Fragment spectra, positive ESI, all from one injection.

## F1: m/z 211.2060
strong (>30%): 57.071 [C4H9+] 71.086 [C5H11+] 95.086 [C7H11+] 85.102 [C6H13+]
medium (5-30%): 81.071 [C6H9+] 67.055 [C5H7+] 69.071 [C5H9+] 109.102 [C8H13+] 149.060 83.086 [C6H11+] 55.055 [C4H7+] 105.034
weak (<5%): 123.118 [C9H15+ (C5H12O lost)] 53.003 97.102 168.077 59.050 96.089
Result: Ion formula C14H27O+; adduct and structure open. Likely class: Fatty Acyls. (p = 1.00). Retention time: 38.8 min.

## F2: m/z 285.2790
strong (>30%): 69.071 [C5H9+] 57.071 [C4H9+] 123.117 [C9H15+] 83.086 [C6H11+] 71.086 [C5H11+] 85.102 [C6H13+] 97.102 [C7H13+] 109.102 [C8H13+] 111.117 [C8H15+]
medium (5-30%): 95.086 [C7H11+] 270.137 81.071 [C6H9+] 99.081 [C6H11O+] 71.050 [C4H7O+] 137.133 [C10H17+] 125.133 [C9H17+] 55.055 [C4H7+] 67.055 [C5H7+]
Result: Likely formula C18H36O2 ([M+H]+, ion C18H37O2+). (p = 0.95). Retention time: 38.1 min.

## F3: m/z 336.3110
strong (>30%): 89.060
medium (5-30%): 57.071 [C4H9+] 71.086 [C5H11+] 151.097 [C6H15O4+] 133.086 85.102 [C6H13+]
weak (<5%): 107.071 [C4H11O3+] 83.086 99.117
Result: Triethylene Glycol Monododecyl Ether, CCCCCCCCCCCCOCCOCCOCCO or a close isomer (C18H38O4, [M+NH4]+). (p = 0.92). Retention time: 36.2 min.
Structure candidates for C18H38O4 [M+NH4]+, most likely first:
  Triethylene Glycol Monododecyl Ether, CCCCCCCCCCCCOCCOCCOCCO: 38%
  not listed: 62%

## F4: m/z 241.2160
strong (>30%): 87.045 [C4H7O2+] 69.071 [C5H9+]
medium (5-30%): 57.071 [C4H9+] 97.102 [C7H13+] 71.086 [C5H11+] 83.086 [C6H11+] 111.117 [C8H15+] 59.050 [C3H7O+] 101.060 [C5H9O2+] 85.102 [C6H13+] 111.081 [C7H11O+] 115.076 [C6H11O2+] 95.086 [C7H11+] 55.055 [C4H7+] 109.102 [C8H13+]
weak (<5%): 97.065 [C6H9O+] 139.112 [C9H15O+] 121.102 [C9H13+]
Result: Likely formula C15H28O2 ([M+H]+, ion C15H29O2+). (p = 0.97). Retention time: 36.7 min.

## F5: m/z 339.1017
strong (>30%): 116.053 [C5H10NS+] 57.071 [C4H9+] 172.116 [C9H18NS+]
medium (5-30%): 59.991 [CH2NS+] 167.994 [C7H6NS2+]
weak (<5%): 180.052 83.086 69.071 191.107 173.119 117.057 95.086 224.020
Result: Likely formula C16H22N2S3 ([M+H]+, ion C16H23N2S3+). Likely class: Benzothiazoles. (p = 0.99). Retention time: 37.4 min.
Structure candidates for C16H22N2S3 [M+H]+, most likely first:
  CC(C)CN(CC(C)C)C(=S)Sc1nc2ccccc2s1: 30%
  CCCCN(CCCC)C(=S)Sc1nc2ccccc2s1 (in silico): 10%
  not listed: 60%

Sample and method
Source given for the study: environmental samples
Method: hydroxyl derivatization
Title: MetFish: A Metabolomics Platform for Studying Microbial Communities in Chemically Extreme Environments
